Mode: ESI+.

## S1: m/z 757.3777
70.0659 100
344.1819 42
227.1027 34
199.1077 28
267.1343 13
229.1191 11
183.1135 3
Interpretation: Not annotated. It comes off at 8.1 min.

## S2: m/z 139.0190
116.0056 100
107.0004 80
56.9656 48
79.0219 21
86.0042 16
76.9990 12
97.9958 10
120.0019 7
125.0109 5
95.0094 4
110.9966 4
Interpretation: Not annotated. It comes off at 8.1 min.

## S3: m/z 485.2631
197.1288 100 C10H17N2O2+
86.0971 74 C5H12N+
102.0555 73 C4H8NO2+
243.1343 39 C11H19N2O4+
84.0451 34 C4H6NO+
225.1237 25 C11H17N2O3+
132.1022 23 C6H14NO2+
129.0661 14 C5H9N2O2+
354.1666 9 C16H24N3O6+ (loss of C6H13NO2)
70.0658 7 C4H8N+
326.1726 5 C15H24N3O5+ (loss of C7H13NO3)
141.0665 5 C6H9N2O2+
130.0505 5 C5H8NO3+
Interpretation: Likely formula C22H36N4O8 ([M+H]+, ion C22H37N4O8+). Class: Polypeptides. Confidence 0.91. It comes off at 6.1 min.

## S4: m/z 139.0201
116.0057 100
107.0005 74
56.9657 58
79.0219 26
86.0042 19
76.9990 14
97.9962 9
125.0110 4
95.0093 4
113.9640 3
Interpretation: Unassigned. It comes off at 15.0 min.

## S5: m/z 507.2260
213.1236 100 C10H17N2O3+
70.0659 49 C4H8N+
116.0711 19 C5H10NO2+
267.1163 11 C13H19N2O2S+
203.1181 9 C12H15N2O+
86.0970 5 C5H12N+
158.0969 4 C11H12N+
120.0812 4 C8H10N+
Interpretation: The ion is C24H35N4O6S+. Class: Polypeptides. Confidence 0.99. It comes off at 4.5 min.

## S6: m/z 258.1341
212.1283 100 C11H18NO3+ (loss of CH2O2)
182.1178 16 C10H16NO2+ (loss of C2H4O3)
152.1072 10 C9H14NO+ (loss of C3H6O4)
144.0657 7 C6H10NO3+ (loss of C6H10O2)
194.1179 5 C11H16NO2+ (loss of CH2O2 + H2O)
156.0657 5 C7H10NO3+ (loss of C5H10O2)
84.0451 3
Interpretation: Likely formula C12H19NO5 ([M+H]+, ion C12H20NO5+). Class: Carboxylic acids and derivatives. Confidence 0.93. It comes off at 4.9 min.

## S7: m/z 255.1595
195.1382 100 C12H19O2+ (loss of C2H4O2)
109.1016 19 C8H13+ (loss of C6H10O4)
255.1592 15 C14H23O4+ precursor
151.1484 12 C11H19+ (loss of C3H4O4)
149.1327 10 C11H17+ (loss of C3H6O4)
139.0755 10 C8H11O2+ (loss of C6H12O2)
167.1430 9 C11H19O+ (loss of C3H4O3)
57.0708 9 C4H9+ (loss of C10H14O4)
137.0962 6 C9H13O+ (loss of C5H10O3)
177.0076 5
125.0963 5 C8H13O+ (loss of C6H10O3)
95.0862 4 C7H11+ (loss of C7H12O4)
193.1594 4 C13H21O+ (loss of CH2O3)
111.0811 4
191.1432 3
Interpretation: The ion is C14H23O4+. Confidence 0.99. It comes off at 8.9 min.

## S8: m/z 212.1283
212.1283 100 C11H18NO3+ precursor
182.1179 98 C10H16NO2+ (loss of CH2O)
152.1072 67 C9H14NO+ (loss of C2H4O2)
156.0657 24 C7H10NO3+ (loss of C4H8)
194.1179 22 C11H16NO2+ (loss of H2O)
126.0552 19 C6H8NO2+ (loss of C5H10O)
138.0551 18 C7H8NO2+ (loss of C4H10O)
110.0603 10 C6H8NO+ (loss of C5H10O2)
84.0451 9 C4H6NO+ (loss of C7H12O2)
144.0658 9 C6H10NO3+ (loss of C5H8)
70.0659 9 C4H8N+ (loss of C7H10O3)
86.0972 8 C5H12N+ (loss of C6H6O3)
140.0705 6 C7H10NO2+ (loss of C4H8O)
87.1003 5
96.0451 5 C5H6NO+ (loss of C6H12O2)
71.0693 5
69.0706 4 C5H9+ (loss of C6H9NO3)
152.0707 4 C8H10NO2+ (loss of C3H8O)
170.0815 4
140.1071 3
195.0769 3
184.1529 3
Interpretation: The ion is C11H18NO3+. Confidence 0.98. It comes off at 4.7 min.

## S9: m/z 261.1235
120.0811 100 C8H10N+ (loss of C6H7NO3)
261.1237 86 C14H17N2O3+ precursor
86.0607 48 C4H8NO+ (loss of C10H9NO2)
114.0554 12 C5H8NO2+ (loss of C9H9NO)
170.0690 10
233.1287 9
68.0503 6 C4H6N+ (loss of C10H11NO3)
170.0965 4 C12H12N+ (loss of C2H5NO3)
215.1183 4 C13H15N2O+ (loss of CH2O2)
Interpretation: C14H16N2O3, [M+H]+: cyclo(-L-Phe-D-6-Hyp) or an isomer (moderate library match). O=C1C(Cc2ccccc2)NC(=O)C2(O)CCCN12 Alternative with the same formula: cyclo(Phe-4-Hyp) (O=C1NC(Cc2ccccc2)C(=O)N2CC(O)CC12). (Organic acids and derivatives / Carboxylic acids and derivatives). It comes off at 3.9 min.

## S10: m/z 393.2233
128.1073 100 C7H14NO+
273.1811 63 C13H25N2O4+ (loss of C4H8O4)
86.0971 46 C5H12N+
114.0917 30 C6H12NO+
231.1706 16 C11H23N2O3+ (loss of C6H10O5)
70.0659 13 C4H8N+
72.0816 12 C4H10N+
120.0812 11 C8H10N+
309.1811 10 C16H25N2O4+ (loss of CH8O4)
227.1757 7 C12H23N2O2+ (loss of C5H10O6)
230.1387 5 C11H20NO4+ (loss of C6H13NO4)
143.1180 4
160.0971 4
100.1126 4
164.1074 3
166.0863 3
85.0292 3
69.0707 3
Interpretation: Ion formula probably C17H33N2O8+. Class: Carboxylic acids and derivatives. Confidence 0.88. It comes off at 4.4 min.

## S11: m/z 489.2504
245.1288 100 C14H17N2O2+
70.0659 43 C4H8N+
120.0811 22 C8H10N+
116.0710 16 C5H10NO2+
72.0816 12 C4H10N+
86.0970 6 C5H12N+
217.1339 6 C13H17N2O+
154.0739 3
Interpretation: The ion is C28H33N4O4+. Class: Carboxylic acids and derivatives. Confidence 1.00. It comes off at 5.1 min.

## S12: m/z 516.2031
177.0548 100 C10H9O3+
145.0287 38 C9H5O2+
285.1130 23 C17H17O4+
161.0601 14 C10H9O2+
516.2018 12 C30H30NO7+ precursor
253.0873 9 C16H13O3+
91.0547 9 C7H7+
137.0598 7 C8H9O2+
131.0492 6 C9H7O+
366.1311 5
218.0811 4 C12H12NO3+
340.1541 4
506.1122 4
509.4154 4
225.0928 3
Interpretation: The ion is C30H30NO7+. Confidence 0.93. It comes off at 9.8 min.

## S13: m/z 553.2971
230.1137 100 C9H16N3O4+
70.0659 81 C4H8N+
72.0815 27 C4H10N+
213.0872 13 C9H13N2O4+
133.0611 8 C4H9N2O3+
86.0971 6 C5H12N+
116.0709 6 C5H10NO2+
213.1226 3
197.1293 3
Interpretation: The ion is C25H41N6O8+. Confidence 0.99. It comes off at 4.5 min.

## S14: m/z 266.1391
266.1389 100 C14H20NO4+ precursor
220.1333 46 C13H18NO2+ (loss of CH2O2)
149.0598 12 C9H9O2+ (loss of C5H11NO2)
121.0650 3 C8H9O+ (loss of C6H11NO3)
179.1069 2 C11H15O2+ (loss of C3H5NO2)
137.0600 2 C8H9O2+ (loss of C6H11NO2)
72.0814 2 C4H10N+ (loss of C10H10O4)
151.0755 2 C9H11O2+ (loss of C5H9NO2)
167.0706 2
182.0815 1
220.1554 1
Interpretation: The ion is C14H20NO4+. Class: Carboxylic acids and derivatives. Confidence 1.00. It comes off at 5.4 min.

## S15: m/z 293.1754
237.1123 100 C13H17O4+ (loss of C4H8)
293.1751 64 C17H25O4+ precursor
209.1173 32 C12H17O3+ (loss of C5H8O)
181.0497 30 C9H9O4+ (loss of C8H16)
57.0707 16 C4H9+
149.0235 9 C8H5O3+ (loss of C9H20O)
111.0445 7 C6H7O2+ (loss of C11H18O2)
191.1066 7 C12H15O2+ (loss of C5H10O2)
153.0550 7 C8H9O3+ (loss of C9H16O)
195.1021 6 C11H15O3+ (loss of C6H10O)
219.1020 5 C13H15O3+ (loss of C4H10O)
163.0390 4
Interpretation: The ion is C17H25O4+. Confidence 0.99. It comes off at 11.2 min.

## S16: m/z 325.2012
209.1174 100 C12H17O3+ (loss of C6H12O2)
237.1124 93 C13H17O4+ (loss of C5H12O)
269.1389 21 C14H21O5+ (loss of C4H8)
293.1750 9 C17H25O4+ (loss of CH4O)
153.0549 8 C8H9O3+ (loss of C10H20O2)
57.0707 6 C4H9+
325.2005 6 C18H29O5+ precursor
111.0446 5 C6H7O2+
181.0497 5 C9H9O4+ (loss of C9H20O)
191.1069 4
Interpretation: Ion formula probably C18H29O5+. Confidence 0.84. It comes off at 10.8 min.

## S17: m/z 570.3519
229.1549 100 C11H21N2O3+
70.0659 77 C4H8N+
243.1342 51 C11H19N2O4+
86.0971 49 C5H12N+
215.1393 48 C10H19N2O3+
72.0816 21 C4H10N+
116.0711 14 C5H10NO2+
356.2187 12 C17H30N3O5+
183.1501 8 C10H19N2O+
197.1291 7 C10H17N2O2+
225.1241 5 C11H17N2O3+
342.2036 4 C16H28N3O5+
84.0453 4
185.1645 4
102.0554 4
328.2248 4
120.0811 3
84.0817 3
Interpretation: Likely formula C27H47N5O8 ([M+H]+, ion C27H48N5O8+). Confidence 0.92. It comes off at 5.1 min.

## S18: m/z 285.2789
57.0708 100 C4H9+
285.2791 68 C18H37O2+ precursor
71.0863 64 C5H11+
89.0604 39
85.1019 38 C6H13+
103.0759 36 C5H11O2+ (loss of C13H26)
69.0707 26 C5H9+
55.0551 22 C4H7+
83.0862 19 C6H11+
97.1018 14 C7H13+ (loss of C11H24O2)
95.0861 13 C7H11+ (loss of C11H26O2)
81.0706 12 C6H9+
117.0914 12 C6H13O2+ (loss of C12H24)
135.1170 8 C10H15+ (loss of C8H22O2)
109.1017 7 C8H13+ (loss of C10H24O2)
67.0551 7 C5H7+
97.0655 7 C6H9O+ (loss of C12H28O)
121.1016 7 C9H13+ (loss of C9H24O2)
107.0860 6 C8H11+ (loss of C10H26O2)
101.0602 6 C5H9O2+ (loss of C13H28)
187.1700 5 C11H23O2+ (loss of C7H14)
93.0705 5 C7H9+ (loss of C11H28O2)
75.0448 5 C3H7O2+
131.1068 5 C7H15O2+ (loss of C11H22)
139.1116 5 C9H15O+ (loss of C9H22O)
125.0968 4 C8H13O+ (loss of C10H24O)
201.1856 4 C12H25O2+ (loss of C6H12)
149.1329 4 C11H17+ (loss of C7H20O2)
173.1540 4
111.0808 4
163.1483 4
215.2008 3
145.1224 3
Interpretation: The ion is C18H37O2+. Class: Fatty Acyls. Confidence 1.00. It comes off at 15.3 min.

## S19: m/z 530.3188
86.0971 100 C5H12N+
70.0659 31 C4H8N+
300.1555 15 C13H22N3O5+
187.0715 15 C7H11N2O4+
231.1704 14 C11H23N2O3+
169.0973 10 C8H13N2O2+
334.1769 9
141.1024 9 C7H13N2O+
169.0609 9 C7H9N2O3+
254.1501 6 C12H20N3O3+
183.1492 6 C10H19N2O+
173.0921 5 C7H13N2O3+
211.1440 5 C11H19N2O2+
169.1338 4
72.0815 4
199.1808 4
Interpretation: Likely formula C24H43N5O8 ([M+H]+, ion C24H44N5O8+). Confidence 0.95. It comes off at 4.7 min.

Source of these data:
Species: Bacteroides vulgatus
Acquired on: Q Exactive
Preparation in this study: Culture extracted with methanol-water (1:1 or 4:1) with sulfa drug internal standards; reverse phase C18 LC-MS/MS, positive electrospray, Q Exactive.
This injection: extract: methanol-water 4:1; strain: ATCC 8482; treatment: chemical mixture added; method: C18 reverse phase, positive ESI, Q Exactive; time: 24 h
Study: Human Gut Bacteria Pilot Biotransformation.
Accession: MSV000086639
